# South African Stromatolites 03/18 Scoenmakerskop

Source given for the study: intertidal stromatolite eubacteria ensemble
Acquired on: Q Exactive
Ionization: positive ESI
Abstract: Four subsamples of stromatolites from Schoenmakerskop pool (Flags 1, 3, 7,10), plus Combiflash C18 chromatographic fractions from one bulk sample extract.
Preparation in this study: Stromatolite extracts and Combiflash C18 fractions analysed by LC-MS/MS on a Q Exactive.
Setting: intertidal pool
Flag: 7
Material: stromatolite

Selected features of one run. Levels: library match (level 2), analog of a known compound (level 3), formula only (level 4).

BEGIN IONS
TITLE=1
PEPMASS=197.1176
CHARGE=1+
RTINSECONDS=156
197.118 85 C11H17O3+ (precursor)
179.107 100 C11H15O2+ loss of H2O
161.096 30 C11H13O+ loss of 2 H2O
151.112 5 C10H15O+ loss of CH2O2
135.117 51 C10H15+ loss of CH2O3
133.101 31 C10H13+ loss of CH2O2 + H2O
121.065 4 C8H9O+ loss of C3H8O2
107.086 31 C8H11+ loss of C3H6O3
105.070 5 C8H9+ loss of C3H8O3
93.070 9 C7H9+ loss of C4H8O3
END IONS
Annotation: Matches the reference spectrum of Loliolide. Formula C11H16O3, ion [M+H]+, structure CC1(C)CC(O)CC2(C)OC(=O)C=C12. Compound class: Organoheterocyclic compounds / Benzofurans.

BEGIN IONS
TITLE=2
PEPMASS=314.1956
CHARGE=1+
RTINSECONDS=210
314.197 100 C16H28NO5+ (precursor)
296.186 4 C16H26NO4+ loss of H2O
226.217 5 C14H28NO+ loss of C2O4
160.061 18 C6H10NO4+ loss of C10H18O
155.144 6 C10H19O+ loss of C6H9NO4
137.133 15 C10H17+ loss of C6H11NO5
130.050 2 C5H8NO3+ loss of C11H20O2
114.055 4 C5H8NO2+
102.055 4 C4H8NO2+
96.044 2 C5H6NO+
95.086 37 C7H11+
93.070 2 C7H9+
83.086 2 C6H11+
81.070 34 C6H9+
END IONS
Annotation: Composition C16H28NO5+; not identified further. Confidence 0.99.

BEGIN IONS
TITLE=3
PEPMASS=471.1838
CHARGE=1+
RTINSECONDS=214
471.183 100 C20H32NaO11+ (precursor)
385.147 16 C16H26NaO9+ loss of C4H6O2
367.138 18
301.222 2
299.110 27 C12H20NaO7+ loss of C8H12O4
281.100 38 C12H18NaO6+ loss of C8H14O5
253.730 2
227.090 2 C9H16NaO5+
218.233 2
213.074 15 C8H14NaO5+
195.063 21 C8H12NaO4+
155.013 2
127.037 2 C4H8NaO3+
END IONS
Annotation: Likely formula C20H32O11 ([M+Na]+, ion C20H32NaO11+). Class: Carboxylic acids and derivatives. Confidence 1.00.
Structure candidates for C20H32O11 [M+Na]+, most likely first: CC(O)CC(=O)OC(C)CC(=O)OC(C)CC(=O)OC(C)CC(=O)OC(C)CC(=O)O (57%) | none of these (43%)

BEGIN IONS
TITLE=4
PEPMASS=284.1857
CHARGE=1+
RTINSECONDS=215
284.186 38 C15H26NO4+ (precursor)
266.176 21 C15H24NO3+ loss of H2O
238.180 11 C14H24NO2+ loss of CH2O2
225.205 7
127.112 8
116.071 100 C5H10NO2+ loss of C10H16O2
114.055 4 C5H8NO2+ loss of C10H18O2
109.101 19 C8H13+ loss of C7H13NO4
81.070 5 C6H9+
END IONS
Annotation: Level 3: related to the [M+H]+ ion of 3-hydroxynonanoyl proline, CCCCCCC(O)CC(=O)N1CCCC1C(=O)O, with +C (+12.0000 Da). So [M+H]+ of C15H25NO4. Treat the relationship as a lead only.

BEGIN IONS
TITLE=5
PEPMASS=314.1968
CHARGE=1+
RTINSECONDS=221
314.196 93 C16H28NO5+ (precursor)
296.186 4 C16H26NO4+ loss of H2O
160.061 23 C6H10NO4+ loss of C10H18O
155.143 17
149.133 4
137.133 41 C10H17+ loss of C6H11NO5
130.050 5
116.070 9
114.055 8
102.055 5
95.086 100 C7H11+
85.028 4 C4H5O2+
83.086 6 C6H11+
81.070 75 C6H9+
END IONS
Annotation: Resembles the [M+H]+ spectrum of *NC(C=O)C(O)C(O)C(O)CO with * = one 10:2 alkyl chain (m/z 316.2118); the precursor differs by -H2. Ion C16H28NO5+, neutral C16H27NO5. The scaffold is a hypothesis.

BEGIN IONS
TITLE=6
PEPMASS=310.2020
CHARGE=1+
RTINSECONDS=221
310.201 100 C17H28NO4+ (precursor)
268.190 6 C15H26NO3+ loss of C2H2O
264.196 29 C16H26NO2+ loss of CH2O2
198.113 29 C10H16NO3+ loss of C7H12O
195.137 9 C12H19O2+ loss of C5H9NO2
149.133 29 C11H17+ loss of C6H11NO4
116.071 94 C5H10NO2+ loss of C12H18O2
114.055 10 C5H8NO2+ loss of C12H20O2
113.096 9 C7H13O+ loss of C10H15NO3
111.044 4 C6H7O2+ loss of C11H21NO2
93.070 5 C7H9+
85.101 8 C6H13+
81.070 4 C6H9+
END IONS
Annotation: Likely formula C17H27NO4 ([M+H]+, ion C17H28NO4+). Class: Carboxylic acids and derivatives. Confidence 0.77.

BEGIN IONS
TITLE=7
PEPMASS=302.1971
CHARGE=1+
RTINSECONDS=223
302.197 53 C15H28NO5+ (precursor)
284.186 100 C15H26NO4+ loss of H2O
266.176 21 C15H24NO3+ loss of 2 H2O
177.128 16 C12H17O+ loss of C3H11NO4
167.143 20 C11H19O+ loss of C4H9NO4
155.143 19 C10H19O+ loss of C5H9NO4
149.133 52 C11H17+ loss of C4H11NO5
137.132 23 C10H17+ loss of C5H11NO5
116.035 19 C4H6NO3+ loss of C11H22O2
106.050 47 C3H8NO3+ loss of C12H20O2
95.086 46 C7H11+
93.070 18 C7H9+
90.055 58 C3H8NO2+
81.070 47 C6H9+
END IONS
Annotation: Likely formula C15H27NO5 ([M+H]+, ion C15H28NO5+). Class: Carboxylic acids and derivatives. Confidence 0.82.

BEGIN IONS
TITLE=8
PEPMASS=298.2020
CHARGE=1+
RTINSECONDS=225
298.201 24 C16H28NO4+ (precursor)
280.191 23 C16H26NO3+ loss of H2O
250.939 7
239.221 11
232.928 6
183.138 52 C11H19O2+ loss of C5H9NO2
155.143 58 C10H19O+ loss of C6H9NO3
147.117 6 C11H15+ loss of C5H13NO4
123.117 5 C9H15+ loss of C7H13NO4
116.071 100 C5H10NO2+ loss of C11H18O2
114.055 6 C5H8NO2+ loss of C11H20O2
99.081 10 C6H11O+ loss of C10H17NO3
95.086 6 C7H11+
81.070 11 C6H9+
END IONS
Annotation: Likely formula C16H27NO4 ([M+H]+, ion C16H28NO4+). Class: Carboxylic acids and derivatives. Confidence 0.99.
Structure candidates for C16H27NO4 [M+H]+, most likely first: CCCCCC(=O)CCCCC(=O)N1CCCC1C(=O)O (in silico) (11%) | none of these (89%)

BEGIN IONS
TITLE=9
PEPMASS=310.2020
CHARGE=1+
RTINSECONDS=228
310.202 15 C17H28NO4+ (precursor)
292.191 14 C17H26NO3+ loss of H2O
264.196 6 C16H26NO2+ loss of CH2O2
177.128 9 C12H17O+ loss of C5H11NO3
149.133 5 C11H17+ loss of C6H11NO4
135.117 9 C10H15+ loss of C7H13NO4
116.071 100 C5H10NO2+ loss of C12H18O2
114.055 7 C5H8NO2+ loss of C12H20O2
107.086 5 C8H11+
93.070 13 C7H9+
81.070 5 C6H9+
END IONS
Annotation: Composition C17H28NO4+; not identified further. Class: Carboxylic acids and derivatives. Confidence 1.00.

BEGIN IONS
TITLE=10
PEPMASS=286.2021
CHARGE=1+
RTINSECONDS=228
286.202 19 C15H28NO4+ (precursor)
268.191 56 C15H26NO3+ loss of H2O
222.185 7 C14H24NO+ loss of CH2O2 + H2O
135.117 4 C10H15+ loss of C5H13NO4
116.071 100 C5H10NO2+ loss of C10H18O2
114.055 5 C5H8NO2+ loss of C10H20O2
END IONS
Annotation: Composition C15H28NO4+; not identified further. Confidence 1.00.

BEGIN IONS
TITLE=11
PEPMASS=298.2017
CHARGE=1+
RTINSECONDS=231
298.202 36 C16H28NO4+ (precursor)
280.191 24 C16H26NO3+ loss of H2O
252.196 13 C15H26NO2+ loss of CH2O2
141.127 6
123.117 12 C9H15+ loss of C7H13NO4
116.071 100 C5H10NO2+ loss of C11H18O2
114.055 6 C5H8NO2+ loss of C11H20O2
81.070 11 C6H9+
END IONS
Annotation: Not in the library, but it fragments like 3-hydroxydecanoyl proline (CCCCCCCC(O)CC(=O)N1CCCC1C(=O)O) offset by +12.0000 = +C. So [M+H]+ of C16H27NO4. The formula is firmer than the structure.

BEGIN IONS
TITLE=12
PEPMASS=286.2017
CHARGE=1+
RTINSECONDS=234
286.202 18 C15H28NO4+ (precursor)
268.191 50 C15H26NO3+ loss of H2O
222.186 5 C14H24NO+ loss of CH2O2 + H2O
116.071 100 C5H10NO2+ loss of C10H18O2
114.055 5 C5H8NO2+ loss of C10H20O2
END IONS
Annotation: Composition C15H28NO4+; not identified further. Class: Carboxylic acids and derivatives. Confidence 1.00.

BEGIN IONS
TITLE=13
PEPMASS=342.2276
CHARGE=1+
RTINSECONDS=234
342.228 37 C18H32NO5+ (precursor)
296.223 24 C17H30NO3+ loss of CH2O2
278.211 15 C17H28NO2+ loss of CH2O2 + H2O
211.133 12 C12H19O3+ loss of C6H13NO2
193.121 17
183.137 18 C11H19O2+ loss of C7H13NO3
167.143 28 C11H19O+ loss of C7H13NO4
155.143 34 C10H19O+ loss of C8H13NO4
149.133 42 C11H17+ loss of C7H15NO5
132.102 71 C6H14NO2+
130.086 20 C6H12NO2+
93.070 12 C7H9+
86.097 100 C5H12N+
81.070 17 C6H9+
END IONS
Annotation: Composition C18H32NO5+; not identified further. Class: Carboxylic acids and derivatives. Confidence 1.00.

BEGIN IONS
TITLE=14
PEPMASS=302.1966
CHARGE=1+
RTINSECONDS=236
302.197 27 C15H28NO5+ (precursor)
284.186 23 C15H26NO4+ loss of H2O
256.191 83 C14H26NO3+ loss of CH2O2
238.181 8 C14H24NO2+ loss of CH2O2 + H2O
177.128 14 C12H17O+ loss of C3H11NO4
167.143 19 C11H19O+ loss of C4H9NO4
149.133 46 C11H17+ loss of C4H11NO5
107.086 11 C8H11+ loss of C7H17NO5
95.086 22 C7H11+
93.070 15 C7H9+
90.055 100 C3H8NO2+
88.039 15 C3H6NO2+
83.086 10 C6H11+
81.070 21 C6H9+
END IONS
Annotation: Likely formula C15H27NO5 ([M+H]+, ion C15H28NO5+). Confidence 0.97.

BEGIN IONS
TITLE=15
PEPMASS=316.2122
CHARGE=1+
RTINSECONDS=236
316.213 7 C16H30NO5+ (precursor)
298.203 5 C16H28NO4+ loss of H2O
270.207 100 C15H28NO3+ loss of CH2O2
252.196 11 C15H26NO2+ loss of CH2O2 + H2O
180.138 5 C11H18NO+ loss of C5H12O4
153.128 7 C10H17O+ loss of C6H13NO4
149.060 4 C9H9O2+ loss of C7H21NO3
135.117 12 C10H15+ loss of C6H15NO5
118.086 16 C5H12NO2+ loss of C11H18O3
116.071 5 C5H10NO2+
95.086 8 C7H11+
93.070 5 C7H9+
81.070 9 C6H9+
END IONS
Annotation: Likely formula C16H29NO5 ([M+H]+, ion C16H30NO5+). Class: Carboxylic acids and derivatives. Confidence 0.94.

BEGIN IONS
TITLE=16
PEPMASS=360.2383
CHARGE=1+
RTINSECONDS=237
342.228 46 C18H32NO5+ loss of H2O
324.218 16 C18H30NO4+ loss of 2 H2O
296.223 51 C17H30NO3+ loss of CH2O2 + H2O
163.075 24 C10H11O2+ loss of C8H23NO4
149.133 15 C11H17+
137.133 15 C10H17+
130.087 100 C6H12NO2+
113.060 11 C6H9O2+
105.034 10 C7H5O+
102.091 18 C5H12NO+
95.086 23 C7H11+
93.070 9 C7H9+
84.081 50 C5H10N+
81.070 25 C6H9+
END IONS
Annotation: Likely formula C18H33NO6 ([M+H]+, ion C18H34NO6+). Class: Carboxylic acids and derivatives. Confidence 0.90.

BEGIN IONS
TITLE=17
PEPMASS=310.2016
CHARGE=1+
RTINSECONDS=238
310.202 16 C17H28NO4+ (precursor)
292.191 15 C17H26NO3+ loss of H2O
264.196 6 C16H26NO2+ loss of CH2O2
177.128 9 C12H17O+ loss of C5H11NO3
135.117 9 C10H15+ loss of C7H13NO4
116.071 100 C5H10NO2+ loss of C12H18O2
114.055 8 C5H8NO2+ loss of C12H20O2
107.086 5 C8H11+
93.070 13 C7H9+
81.070 6 C6H9+
END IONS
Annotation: Composition C17H28NO4+; not identified further. Confidence 1.00.

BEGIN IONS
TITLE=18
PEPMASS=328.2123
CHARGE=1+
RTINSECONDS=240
328.212 41 C17H30NO5+ (precursor)
310.201 12 C17H28NO4+ loss of H2O
292.191 7
282.206 27 C16H28NO3+ loss of CH2O2
264.196 4 C16H26NO2+ loss of CH2O2 + H2O
177.127 7 C12H17O+ loss of C5H13NO4
149.133 8 C11H17+ loss of C6H13NO5
116.071 100 C5H10NO2+
114.055 13 C5H8NO2+
107.049 5 C7H7O+
95.086 5 C7H11+
93.070 4 C7H9+
81.070 6 C6H9+
END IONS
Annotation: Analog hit: 3-hydroxyundecanoyl proline | CCCCCCCCC(O)CC(=O)N1CCCC1C(=O)O | [M+H]+ | delta +27.9949 | +CO. That gives C17H29NO5 ([M+H]+). The link is tentative.

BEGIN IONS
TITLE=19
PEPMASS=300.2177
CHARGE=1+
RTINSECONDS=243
300.217 20 C16H30NO4+ (precursor)
282.207 58 C16H28NO3+ loss of H2O
236.201 4 C15H26NO+ loss of CH2O2 + H2O
116.071 100 C5H10NO2+ loss of C11H20O2
83.086 4 C6H11+
END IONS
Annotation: Likely formula C16H29NO4 ([M+H]+, ion C16H30NO4+). Class: Carboxylic acids and derivatives. Confidence 0.97.
Structure candidates for C16H29NO4 [M+H]+, most likely first: 3-hydroxyundecanoyl proline, CCCCCCCCC(O)CC(=O)N1CCCC1C(=O)O (in silico) (9%) | none of these (91%)

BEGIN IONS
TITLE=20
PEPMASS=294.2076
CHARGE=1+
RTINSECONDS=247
294.207 67 C17H28NO3+ (precursor)
248.201 4
171.138 8
161.133 5 C12H17+ loss of C5H11NO3
118.086 5
116.071 100 C5H10NO2+ loss of C12H18O
114.055 14 C5H8NO2+ loss of C12H20O
109.101 5 C8H13+ loss of C9H15NO3
95.086 12 C7H11+ loss of C10H17NO3
81.070 7 C6H9+
END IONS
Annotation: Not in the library, but it fragments like FA 12:2 amide of alanine offset by +26.0157 = +C2H2. That gives C17H27NO3 ([M+H]+). The link is tentative.

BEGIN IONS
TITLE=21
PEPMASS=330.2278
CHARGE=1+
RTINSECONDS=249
330.228 5 C17H32NO5+ (precursor)
312.217 5 C17H30NO4+ loss of H2O
284.222 100 C16H30NO3+ loss of CH2O2
266.212 7 C16H28NO2+ loss of CH2O2 + H2O
216.160 16 C11H22NO3+ loss of C6H10O2
180.139 7 C11H18NO+ loss of C6H14O4
171.138 4 C10H19O2+ loss of C7H13NO3
153.128 8 C10H17O+ loss of C7H15NO4
135.117 14 C10H15+ loss of C7H17NO5
132.102 15 C6H14NO2+ loss of C11H18O3
95.086 5 C7H11+
93.070 4 C7H9+
86.097 93 C5H12N+
81.070 7 C6H9+
END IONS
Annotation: Composition C17H32NO5+; not identified further. Another ion of the same compound would help confirm this. Confidence 0.95.

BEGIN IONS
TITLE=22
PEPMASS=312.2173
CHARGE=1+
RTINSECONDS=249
312.217 36 C17H30NO4+ (precursor)
294.207 28 C17H28NO3+ loss of H2O
266.212 13 C16H28NO2+ loss of CH2O2
137.133 6 C10H17+ loss of C7H13NO4
116.071 100 C5H10NO2+ loss of C12H20O2
114.055 8 C5H8NO2+ loss of C12H22O2
95.086 11 C7H11+
81.070 9 C6H9+
END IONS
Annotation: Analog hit: 3-hydroxydecanoyl proline | CCCCCCCC(O)CC(=O)N1CCCC1C(=O)O | [M+H]+ | delta +26.0157 | +C2H2. Formula C17H29NO4, [M+H]+. Suggests C2H2 more (two carbons and a double bond). Treat the relationship as a lead only.

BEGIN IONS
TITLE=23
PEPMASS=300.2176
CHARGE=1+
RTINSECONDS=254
300.217 20 C16H30NO4+ (precursor)
282.207 48 C16H28NO3+ loss of H2O
268.191 8 C15H26NO3+ loss of CH4O
254.212 5 C15H28NO2+ loss of CH2O2
116.071 100 C5H10NO2+ loss of C11H20O2
114.055 4 C5H8NO2+ loss of C11H22O2
95.086 5 C7H11+
83.086 6 C6H11+
81.070 6 C6H9+
END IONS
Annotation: Likely formula C16H29NO4 ([M+H]+, ion C16H30NO4+). Class: Carboxylic acids and derivatives. Confidence 0.96.
Structure candidates for C16H29NO4 [M+H]+, most likely first: 3-hydroxyundecanoyl proline, CCCCCCCCC(O)CC(=O)N1CCCC1C(=O)O (in silico) (9%) | none of these (91%)

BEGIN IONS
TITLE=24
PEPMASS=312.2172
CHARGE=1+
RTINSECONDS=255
312.217 17 C17H30NO4+ (precursor)
294.207 55 C17H28NO3+ loss of H2O
116.071 100 C5H10NO2+ loss of C12H20O2
114.055 17 C5H8NO2+ loss of C12H22O2
95.086 9 C7H11+
81.070 6 C6H9+
END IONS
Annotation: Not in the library, but it fragments like 3-hydroxydecanoyl proline (CCCCCCCC(O)CC(=O)N1CCCC1C(=O)O) offset by +26.0157 = +C2H2. Likely C17H29NO4, observed as [M+H]+. Probably C2H2 more (two carbons and a double bond); the site is not known. Treat the relationship as a lead only.

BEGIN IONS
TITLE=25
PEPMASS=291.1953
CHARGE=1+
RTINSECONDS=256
291.196 10 C18H27O3+ (precursor)
157.101 8 C12H13+ loss of C6H14O3
137.097 7 C9H13O+ loss of C9H14O2
135.080 5 C9H11O+ loss of C9H16O2
127.112 12 C8H15O+ loss of C10H12O2
109.101 100 C8H13+ loss of C10H14O3
81.070 5 C6H9+
END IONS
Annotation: Composition C18H27O3+; not identified further. Confidence 1.00.

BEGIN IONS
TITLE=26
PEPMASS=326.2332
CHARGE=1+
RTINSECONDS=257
326.233 5 C18H32NO4+ (precursor)
308.222 10 C18H30NO3+ loss of H2O
280.228 22 C17H30NO2+ loss of CH2O2
262.217 6 C17H28NO+ loss of CH2O2 + H2O
177.128 8 C12H17O+ loss of C6H15NO3
149.133 5
135.117 11
132.102 39 C6H14NO2+ loss of C12H18O2
116.071 19
107.086 6 C8H11+
95.086 5 C7H11+
93.070 12 C7H9+
86.097 100 C5H12N+
81.070 9 C6H9+
END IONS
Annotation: Level 3: related to the [M+H]+ ion of 3-hydroxylauroyl leucine, CCCCCCCCCC(O)CC(=O)NC(CC(C)C)C(=O)O, with -H4 (-4.0313 Da). Ion C18H32NO4+, neutral C18H31NO4. Probably four fewer hydrogens (two more double bonds or rings); the site is not known. The scaffold is a hypothesis.

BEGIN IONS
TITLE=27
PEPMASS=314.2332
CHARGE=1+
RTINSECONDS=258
314.233 18 C17H32NO4+ (precursor)
296.222 51 C17H30NO3+ loss of H2O
250.217 5 C16H28NO+ loss of CH2O2 + H2O
116.071 100 C5H10NO2+ loss of C12H22O2
114.055 4 C5H8NO2+
86.097 5 C5H12N+
END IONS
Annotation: Composition C17H32NO4+; not identified further. Class: Carboxylic acids and derivatives. Confidence 1.00.

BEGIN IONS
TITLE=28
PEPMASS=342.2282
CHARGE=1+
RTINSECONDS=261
342.228 53 C18H32NO5+ (precursor)
324.218 14 C18H30NO4+ loss of H2O
306.207 8
296.223 41 C17H30NO3+ loss of CH2O2
191.143 6 C13H19O+ loss of C5H13NO4
163.149 6 C12H19+ loss of C6H13NO5
130.086 10
121.101 5 C9H13+
116.071 100 C5H10NO2+
114.055 14 C5H8NO2+
107.049 5 C7H7O+
95.086 9 C7H11+
84.081 6
81.070 7 C6H9+
END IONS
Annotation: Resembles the [M+H]+ spectrum of 3-hydroxylauroyl proline (CCCCCCCCCC(O)CC(=O)N1CCCC1C(=O)O, m/z 314.2326); the precursor differs by +CO. Ion C18H32NO5+, neutral C18H31NO5. The link is tentative.

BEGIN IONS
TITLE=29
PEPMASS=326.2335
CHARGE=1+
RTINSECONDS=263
326.233 15 C18H32NO4+ (precursor)
308.222 37 C18H30NO3+ loss of H2O
186.076 4
140.071 6 C7H10NO2+ loss of C11H22O2
116.071 100 C5H10NO2+
114.055 10 C5H8NO2+
109.101 6 C8H13+
95.086 10 C7H11+
81.070 8 C6H9+
END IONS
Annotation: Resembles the [M+H]+ spectrum of 3-hydroxylauroyl proline (CCCCCCCCCC(O)CC(=O)N1CCCC1C(=O)O, m/z 314.2326); the precursor differs by +C. Ion C18H32NO4+, neutral C18H31NO4. The link is tentative.

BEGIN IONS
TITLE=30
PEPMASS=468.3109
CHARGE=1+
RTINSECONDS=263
450.322 13
236.150 37
184.074 100 C5H15NO4P+
144.102 4 C7H14NO2+
125.000 6 C2H6O4P+
104.107 9 C5H14NO+
86.097 11 C5H12N+
END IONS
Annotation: Lipid: LPC 14:0 (C22H46NO7P, [M+H]+). The spectrum gives chain length, not branching or attachment site.

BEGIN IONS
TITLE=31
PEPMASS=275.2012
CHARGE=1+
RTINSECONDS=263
275.200 49 C18H27O2+ (precursor)
199.149 38 C15H19+ loss of C3H8O2
173.133 100 C13H17+ loss of C5H10O2
171.117 26 C13H15+ loss of C5H12O2
159.117 53 C12H15+ loss of C6H12O2
157.102 47 C12H13+ loss of C6H14O2
145.102 44 C11H13+ loss of C7H14O2
135.081 51 C9H11O+ loss of C9H16O
133.101 40 C10H13+ loss of C8H14O2
131.085 42 C10H11+ loss of C8H16O2
121.101 44 C9H13+ loss of C9H14O2
119.086 46 C9H11+ loss of C9H16O2
107.086 28 C8H11+ loss of C10H16O2
105.070 28 C8H9+ loss of C10H18O2
END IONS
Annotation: Composition C18H27O2+; not identified further. Class: Prenol lipids. Confidence 1.00.

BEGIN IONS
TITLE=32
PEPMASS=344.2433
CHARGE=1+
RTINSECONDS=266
344.243 4 C18H34NO5+ (precursor)
326.233 4 C18H32NO4+ loss of H2O
298.238 87 C17H32NO3+ loss of CH2O2
280.227 7 C17H30NO2+ loss of CH2O2 + H2O
230.175 10 C12H24NO3+ loss of C6H10O2
194.154 7 C12H20NO+ loss of C6H14O4
167.143 7 C11H19O+ loss of C7H15NO4
149.133 17 C11H17+ loss of C7H17NO5
132.102 17 C6H14NO2+
95.086 7 C7H11+
93.070 4 C7H9+
86.097 100 C5H12N+
81.070 7 C6H9+
END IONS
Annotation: Composition C18H34NO5+; not identified further. Class: Carboxylic acids and derivatives. Confidence 1.00.

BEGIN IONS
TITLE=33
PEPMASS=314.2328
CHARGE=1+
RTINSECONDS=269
314.233 18 C17H32NO4+ (precursor)
296.222 53 C17H30NO3+ loss of H2O
268.227 7 C16H30NO2+ loss of CH2O2
250.217 4 C16H28NO+ loss of CH2O2 + H2O
118.086 4 C5H12NO2+ loss of C12H20O2
116.071 100 C5H10NO2+ loss of C12H22O2
114.055 4 C5H8NO2+
END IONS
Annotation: Composition C17H32NO4+; not identified further. Class: Carboxylic acids and derivatives. Confidence 1.00.
